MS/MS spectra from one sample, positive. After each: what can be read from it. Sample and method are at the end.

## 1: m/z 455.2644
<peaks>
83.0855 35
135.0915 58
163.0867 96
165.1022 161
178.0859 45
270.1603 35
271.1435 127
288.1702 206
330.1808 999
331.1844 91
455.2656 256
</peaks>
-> Ion formula C25H35N4O4+; adduct and structure open. It comes off at 3.6 min.
Peak formulas, by exact mass: m/z 455.2656 C25H35N4O4+ (precursor); m/z 330.1808 C18H24N3O3+; m/z 288.1702 C16H22N3O2+; m/z 271.1435 C16H19N2O2+; m/z 178.0859 C10H12NO2+; m/z 165.1022 C9H13N2O+; m/z 163.0867 C9H11N2O+; m/z 135.0915 C8H11N2+

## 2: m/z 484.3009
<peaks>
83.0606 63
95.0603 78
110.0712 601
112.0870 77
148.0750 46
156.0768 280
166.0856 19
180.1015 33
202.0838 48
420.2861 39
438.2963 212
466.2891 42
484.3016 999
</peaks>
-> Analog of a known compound (CCCCCCCCCCCC(=O)NC(Cc1c[nH]cn1)C(=O)O); mass difference +146.0579, +C6H10O4. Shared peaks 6, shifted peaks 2. Ion C24H42N3O7+, neutral C24H41N3O7. Treat the relationship as a lead only. It comes off at 3.4 min.
Peak formulas, by exact mass: m/z 484.3016 C24H42N3O7+ (precursor); m/z 438.2963 C23H40N3O5+ loss of CH2O2; m/z 156.0768 C6H10N3O2+; m/z 112.0870 C5H10N3+; m/z 110.0712 C5H8N3+; m/z 95.0603 C5H7N2+; m/z 83.0606 C4H7N2+

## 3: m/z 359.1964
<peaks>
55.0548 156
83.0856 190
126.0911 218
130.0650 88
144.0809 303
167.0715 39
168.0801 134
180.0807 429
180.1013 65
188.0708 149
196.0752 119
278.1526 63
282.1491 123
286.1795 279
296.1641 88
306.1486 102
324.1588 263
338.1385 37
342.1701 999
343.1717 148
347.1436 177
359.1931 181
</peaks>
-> Likely formula C20H26N2O4 ([M+H]+, ion C20H27N2O4+). It comes off at 3.5 min.
Peak formulas, by exact mass: m/z 359.1931 C20H27N2O4+ (precursor); m/z 342.1701 C20H24NO4+ loss of NH3; m/z 324.1588 C20H22NO3+ loss of H2O + NH3; m/z 306.1486 C20H20NO2+ loss of 2 H2O + NH3; m/z 296.1641 C19H22NO2+ loss of CH5NO2; m/z 286.1795 C18H24NO2+ loss of C2H3NO2; m/z 282.1491 C18H20NO2+ loss of C2H7NO2; m/z 196.0752 C13H10NO+; m/z 188.0708 C11H10NO2+; m/z 180.1013 C10H14NO2+; m/z 180.0807 C13H10N+; m/z 168.0801 C12H10N+; m/z 144.0809 C10H10N+; m/z 130.0650 C9H8N+; m/z 126.0911 C7H12NO+; m/z 83.0856 C6H11+; m/z 55.0548 C4H7+
Candidates for C20H26N2O4 [M+H]+, with the chance of each: O=C(O)CCCCCCCC1NC(C(=O)O)Cc2c1[nH]c1ccccc21 (in silico), p=0.17; not listed, p=0.83

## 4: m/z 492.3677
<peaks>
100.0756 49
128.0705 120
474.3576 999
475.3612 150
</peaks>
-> Likely formula C29H49NO5 ([M+H]+, ion C29H50NO5+). Class: Steroids and steroid derivatives. It comes off at 3.7 min.
Peak formulas, by exact mass: m/z 474.3576 C29H48NO4+ loss of H2O; m/z 128.0705 C6H10NO2+; m/z 100.0756 C5H10NO+

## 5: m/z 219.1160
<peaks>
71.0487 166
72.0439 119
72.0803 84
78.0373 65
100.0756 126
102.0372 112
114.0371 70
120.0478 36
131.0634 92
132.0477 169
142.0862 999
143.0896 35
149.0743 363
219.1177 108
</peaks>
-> Ion formula C9H19N2O2S+; adduct and structure open. Class: Carboxylic acids and derivatives. It comes off at 3.4 min.
Peak formulas, by exact mass: m/z 219.1177 C9H19N2O2S+ (precursor); m/z 149.0743 C5H13N2OS+ loss of C4H6O; m/z 142.0862 C7H12NO2+ loss of C2H7NS; m/z 132.0477 C5H10NOS+ loss of C4H9NO; m/z 131.0634 C5H11N2S+ loss of C4H8O2; m/z 114.0371 C5H8NS+; m/z 102.0372 C4H8NS+; m/z 100.0756 C5H10NO+; m/z 78.0373 C2H8NS+; m/z 72.0803 C4H10N+; m/z 72.0439 C3H6NO+; m/z 71.0487 C4H7O+

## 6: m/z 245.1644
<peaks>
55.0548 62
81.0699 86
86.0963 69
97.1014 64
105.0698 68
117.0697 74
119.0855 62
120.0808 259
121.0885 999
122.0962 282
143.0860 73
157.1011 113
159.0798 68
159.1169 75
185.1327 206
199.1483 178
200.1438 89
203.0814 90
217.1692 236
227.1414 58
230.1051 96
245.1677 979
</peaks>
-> Unassigned. It comes off at 3.5 min.

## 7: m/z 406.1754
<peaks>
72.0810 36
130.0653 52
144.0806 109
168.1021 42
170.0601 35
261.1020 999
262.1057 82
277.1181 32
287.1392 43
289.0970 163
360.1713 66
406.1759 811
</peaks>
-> Likely formula C23H23N3O4 ([M+H]+, ion C23H24N3O4+). Class: Carboxylic acids and derivatives. It comes off at 3.4 min.
Peak formulas, by exact mass: m/z 406.1759 C23H24N3O4+ (precursor); m/z 360.1713 C22H22N3O2+ loss of CH2O2; m/z 289.0970 C18H13N2O2+; m/z 287.1392 C16H19N2O3+; m/z 261.1020 C17H13N2O+; m/z 168.1021 C9H14NO2+; m/z 144.0806 C10H10N+; m/z 130.0653 C9H8N+

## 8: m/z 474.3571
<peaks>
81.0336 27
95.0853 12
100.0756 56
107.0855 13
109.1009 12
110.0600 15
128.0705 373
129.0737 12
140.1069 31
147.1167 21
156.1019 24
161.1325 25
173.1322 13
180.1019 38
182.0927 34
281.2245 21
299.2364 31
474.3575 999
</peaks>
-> Ion formula C29H48NO4+; adduct and structure open. Class: Steroids and steroid derivatives. It comes off at 3.6 min.
Peak formulas, by exact mass: m/z 474.3575 C29H48NO4+ (precursor); m/z 299.2364 C21H31O+; m/z 180.1019 C10H14NO2+; m/z 161.1325 C12H17+; m/z 156.1019 C8H14NO2+; m/z 147.1167 C11H15+; m/z 140.1069 C8H14NO+; m/z 128.0705 C6H10NO2+; m/z 110.0600 C6H8NO+; m/z 100.0756 C5H10NO+; m/z 81.0336 C5H5O+

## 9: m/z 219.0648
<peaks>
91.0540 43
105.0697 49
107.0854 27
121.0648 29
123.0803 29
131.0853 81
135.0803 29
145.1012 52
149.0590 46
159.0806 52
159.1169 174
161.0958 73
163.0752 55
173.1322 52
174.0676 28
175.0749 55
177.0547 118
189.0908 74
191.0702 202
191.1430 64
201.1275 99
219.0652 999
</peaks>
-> Ion formula C12H11O4+; adduct and structure open. It comes off at 3.5 min.
Peak formulas, by exact mass: m/z 219.0652 C12H11O4+ (precursor); m/z 191.0702 C11H11O3+ loss of CO; m/z 177.0547 C10H9O3+ loss of C2H2O; m/z 175.0749 C11H11O2+ loss of CO2; m/z 174.0676 C11H10O2+•; m/z 163.0752 C10H11O2+ loss of C2O2; m/z 149.0590 C9H9O2+ loss of C3H2O2; m/z 135.0803 C9H11O+ loss of C3O3; m/z 131.0853 C10H11+ loss of C2O4; m/z 121.0648 C8H9O+ loss of C4H2O3; m/z 105.0697 C8H9+; m/z 91.0540 C7H7+

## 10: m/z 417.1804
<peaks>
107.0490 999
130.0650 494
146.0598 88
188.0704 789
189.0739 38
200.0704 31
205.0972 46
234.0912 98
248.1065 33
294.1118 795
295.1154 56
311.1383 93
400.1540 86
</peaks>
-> Likely formula C25H24N2O4 ([M+H]+, ion C25H25N2O4+). It comes off at 3.6 min.
Peak formulas, by exact mass: m/z 400.1540 C25H22NO4+ loss of NH3; m/z 311.1383 C18H19N2O3+; m/z 294.1118 C18H16NO3+; m/z 234.0912 C16H12NO+; m/z 205.0972 C11H13N2O2+; m/z 188.0704 C11H10NO2+; m/z 146.0598 C9H8NO+; m/z 130.0650 C9H8N+; m/z 107.0490 C7H7O+

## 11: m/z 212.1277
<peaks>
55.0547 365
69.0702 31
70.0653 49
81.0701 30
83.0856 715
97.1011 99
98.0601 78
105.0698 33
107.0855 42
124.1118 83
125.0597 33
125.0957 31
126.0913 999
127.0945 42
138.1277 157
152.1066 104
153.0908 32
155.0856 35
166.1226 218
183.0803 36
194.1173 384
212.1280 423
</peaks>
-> Ion formula C11H18NO3+; adduct and structure open. It comes off at 3.4 min.
Peak formulas, by exact mass: m/z 212.1280 C11H18NO3+ (precursor); m/z 194.1173 C11H16NO2+ loss of H2O; m/z 166.1226 C10H16NO+ loss of CH2O2; m/z 152.1066 C9H14NO+ loss of C2H4O2; m/z 138.1277 C9H16N+ loss of C2H2O3; m/z 126.0913 C7H12NO+ loss of C4H6O2; m/z 124.1118 C8H14N+ loss of C3H4O3; m/z 107.0855 C8H11+; m/z 98.0601 C5H8NO+; m/z 97.1011 C7H13+; m/z 83.0856 C6H11+; m/z 70.0653 C4H8N+; m/z 55.0547 C4H7+

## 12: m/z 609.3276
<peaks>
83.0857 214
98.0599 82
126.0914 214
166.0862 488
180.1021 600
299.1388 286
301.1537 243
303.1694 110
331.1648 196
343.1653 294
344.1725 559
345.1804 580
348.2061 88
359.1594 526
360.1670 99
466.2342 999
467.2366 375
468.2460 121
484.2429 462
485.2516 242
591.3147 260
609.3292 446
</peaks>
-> Likely formula C33H44N4O7 ([M+H]+, ion C33H45N4O7+). Class: Tetrapyrroles and derivatives. It comes off at 3.6 min.
Peak formulas, by exact mass: m/z 609.3292 C33H45N4O7+ (precursor); m/z 484.2429 C26H34N3O6+; m/z 466.2342 C26H32N3O5+; m/z 359.1594 C19H23N2O5+; m/z 348.2061 C22H26N3O+; m/z 345.1804 C19H25N2O4+; m/z 344.1725 C19H24N2O4+•; m/z 343.1653 C19H23N2O4+; m/z 331.1648 C18H23N2O4+; m/z 303.1694 C17H23N2O3+; m/z 301.1537 C17H21N2O3+; m/z 299.1388 C17H19N2O3+; m/z 180.1021 C10H14NO2+; m/z 166.0862 C9H12NO2+; m/z 126.0914 C7H12NO+; m/z 98.0599 C5H8NO+; m/z 83.0857 C6H11+

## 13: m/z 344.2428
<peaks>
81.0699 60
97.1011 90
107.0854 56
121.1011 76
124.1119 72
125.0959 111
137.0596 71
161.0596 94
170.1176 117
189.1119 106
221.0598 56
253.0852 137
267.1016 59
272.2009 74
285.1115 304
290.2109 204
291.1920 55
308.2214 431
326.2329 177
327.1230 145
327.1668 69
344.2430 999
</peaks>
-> Ion formula C18H34NO5+; adduct and structure open. It comes off at 3.5 min.
Peak formulas, by exact mass: m/z 344.2430 C18H34NO5+ (precursor); m/z 326.2329 C18H32NO4+ loss of H2O; m/z 308.2214 C18H30NO3+ loss of 2 H2O; m/z 290.2109 C18H28NO2+ loss of 3 H2O; m/z 272.2009 C18H26NO+ loss of H8O4; m/z 189.1119 C9H17O4+; m/z 170.1176 C9H16NO2+; m/z 161.0596 C10H9O2+; m/z 137.0596 C8H9O2+; m/z 125.0959 C8H13O+; m/z 124.1119 C8H14N+; m/z 121.1011 C9H13+; m/z 107.0854 C8H11+; m/z 97.1011 C7H13+; m/z 81.0699 C6H9+

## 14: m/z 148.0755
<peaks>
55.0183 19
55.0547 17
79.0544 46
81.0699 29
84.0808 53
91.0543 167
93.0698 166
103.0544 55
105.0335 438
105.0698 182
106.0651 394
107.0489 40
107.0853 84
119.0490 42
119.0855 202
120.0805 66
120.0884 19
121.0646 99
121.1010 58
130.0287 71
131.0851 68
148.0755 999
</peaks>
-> Ion formula C9H10NO+; adduct and structure open. It comes off at 3.6 min.
Peak formulas, by exact mass: m/z 148.0755 C9H10NO+ (precursor); m/z 121.0646 C8H9O+ loss of HCN; m/z 120.0805 C8H10N+ loss of CO; m/z 119.0490 C8H7O+ loss of CH3N; m/z 107.0489 C7H7O+ loss of C2H3N; m/z 106.0651 C7H8N+ loss of C2H2O; m/z 105.0698 C8H9+ loss of HNCO; m/z 105.0335 C7H5O+ loss of C2H5N; m/z 103.0544 C8H7+ loss of CH3NO; m/z 93.0698 C7H9+ loss of C2HNO; m/z 91.0543 C7H7+ loss of C2H3NO; m/z 81.0699 C6H9+ loss of C3HNO; m/z 79.0544 C6H7+ loss of C3H3NO; m/z 55.0183 C3H3O+ loss of C6H7N
Candidates, with the chance of each: 3-amino-3-phenylpropionic acid, NC(CC(=O)O)c1ccccc1 as [M+H-H2O]+, p=0.11; 3-hydroxy-3-phenylpropionitrile, N#CCC(O)c1ccccc1 as [M+H]+, p=0.04; not listed, p=0.85

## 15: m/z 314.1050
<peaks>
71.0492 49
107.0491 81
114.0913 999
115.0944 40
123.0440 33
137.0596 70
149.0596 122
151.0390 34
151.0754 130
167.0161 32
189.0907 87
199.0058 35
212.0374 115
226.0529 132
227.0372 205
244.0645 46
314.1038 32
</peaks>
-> Likely formula C14H19NO5S ([M+H]+, ion C14H20NO5S+). It comes off at 3.6 min.
Peak formulas, by exact mass: m/z 314.1038 C14H20NO5S+ (precursor); m/z 244.0645 C10H14NO4S+ loss of C4H6O; m/z 227.0372 C10H11O4S+ loss of C4H9NO; m/z 226.0529 C10H12NO3S+ loss of C4H8O2; m/z 212.0374 C9H10NO3S+; m/z 189.0907 C12H13O2+; m/z 151.0754 C9H11O2+; m/z 149.0596 C9H9O2+; m/z 137.0596 C8H9O2+; m/z 114.0913 C6H12NO+; m/z 107.0491 C7H7O+; m/z 71.0492 C4H7O+

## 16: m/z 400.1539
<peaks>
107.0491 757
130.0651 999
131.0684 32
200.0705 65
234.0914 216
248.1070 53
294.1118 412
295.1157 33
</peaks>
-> Ion formula C25H22NO4+; adduct and structure open. Another ion of the same compound would help confirm this. It comes off at 3.6 min.
Peak formulas, by exact mass: m/z 294.1118 C18H16NO3+; m/z 248.1070 C17H14NO+; m/z 234.0914 C16H12NO+; m/z 200.0705 C12H10NO2+; m/z 130.0651 C9H8N+; m/z 107.0491 C7H7O+

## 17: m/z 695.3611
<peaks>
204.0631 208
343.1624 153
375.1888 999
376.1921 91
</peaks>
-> Formula C39H44F2N8O2 ([M+H]+), rings plus double bonds: 21. No structure assigned. It comes off at 3.7 min.
Peak formulas, by exact mass: m/z 375.1888 C21H25F2N2O2+

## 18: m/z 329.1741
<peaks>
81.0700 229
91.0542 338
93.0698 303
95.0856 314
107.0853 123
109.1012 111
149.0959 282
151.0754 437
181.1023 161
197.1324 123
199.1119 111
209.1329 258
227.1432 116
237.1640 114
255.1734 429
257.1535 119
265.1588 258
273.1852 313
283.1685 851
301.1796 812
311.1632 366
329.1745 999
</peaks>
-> Level 4: C20H25O4+. It comes off at 3.4 min.
Peak formulas, by exact mass: m/z 329.1745 C20H25O4+ (precursor); m/z 311.1632 C20H23O3+ loss of H2O; m/z 301.1796 C19H25O3+ loss of CO; m/z 283.1685 C19H23O2+ loss of CH2O2; m/z 273.1852 C18H25O2+ loss of C2O2; m/z 265.1588 C19H21O+ loss of CH2O2 + H2O; m/z 257.1535 C17H21O2+ loss of C3H4O2; m/z 255.1734 C18H23O+ loss of C2H2O3; m/z 237.1640 C18H21+ loss of C2H4O4; m/z 227.1432 C16H19O+; m/z 209.1329 C16H17+; m/z 199.1119 C14H15O+; m/z 197.1324 C15H17+; m/z 151.0754 C9H11O2+; m/z 149.0959 C10H13O+; m/z 109.1012 C8H13+; m/z 107.0853 C8H11+; m/z 95.0856 C7H11+; m/z 93.0698 C7H9+; m/z 91.0542 C7H7+; m/z 81.0700 C6H9+

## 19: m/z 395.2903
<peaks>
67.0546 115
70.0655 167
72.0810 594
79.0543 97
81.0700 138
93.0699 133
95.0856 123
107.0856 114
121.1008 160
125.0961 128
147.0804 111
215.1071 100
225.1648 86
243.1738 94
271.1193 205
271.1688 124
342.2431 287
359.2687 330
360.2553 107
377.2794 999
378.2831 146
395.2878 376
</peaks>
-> Likely formula C22H38N2O4 ([M+H]+, ion C22H39N2O4+). It comes off at 3.4 min.
Peak formulas, by exact mass: m/z 395.2878 C22H39N2O4+ (precursor); m/z 377.2794 C22H37N2O3+ loss of H2O; m/z 359.2687 C22H35N2O2+ loss of 2 H2O; m/z 342.2431 C22H32NO2+ loss of 2 H2O + NH3; m/z 215.1071 C14H15O2+; m/z 147.0804 C10H11O+; m/z 125.0961 C8H13O+; m/z 121.1008 C9H13+; m/z 107.0856 C8H11+; m/z 95.0856 C7H11+; m/z 93.0699 C7H9+; m/z 81.0700 C6H9+; m/z 79.0543 C6H7+; m/z 72.0810 C4H10N+; m/z 70.0655 C4H8N+; m/z 67.0546 C5H7+

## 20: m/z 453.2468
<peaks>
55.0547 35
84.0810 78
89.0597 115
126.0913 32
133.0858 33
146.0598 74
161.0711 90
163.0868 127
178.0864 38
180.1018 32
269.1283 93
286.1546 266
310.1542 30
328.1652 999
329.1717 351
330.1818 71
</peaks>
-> Ion formula C25H33N4O4+; adduct and structure open. It comes off at 3.6 min.
Peak formulas, by exact mass: m/z 330.1818 C18H24N3O3+; m/z 328.1652 C18H22N3O3+; m/z 286.1546 C16H20N3O2+; m/z 269.1283 C16H17N2O2+; m/z 163.0868 C9H11N2O+; m/z 161.0711 C9H9N2O+; m/z 146.0598 C9H8NO+; m/z 84.0810 C5H10N+

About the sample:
Source: Homo sapiens
Mass spectrometer: Q Exactive
Material: stool
Extract: ethanol-water (9:1)
Treatment: baseline (normal sleep)
Method: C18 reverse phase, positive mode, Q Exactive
Time: visit 2
Project: ONR Primary - Stool
Accession: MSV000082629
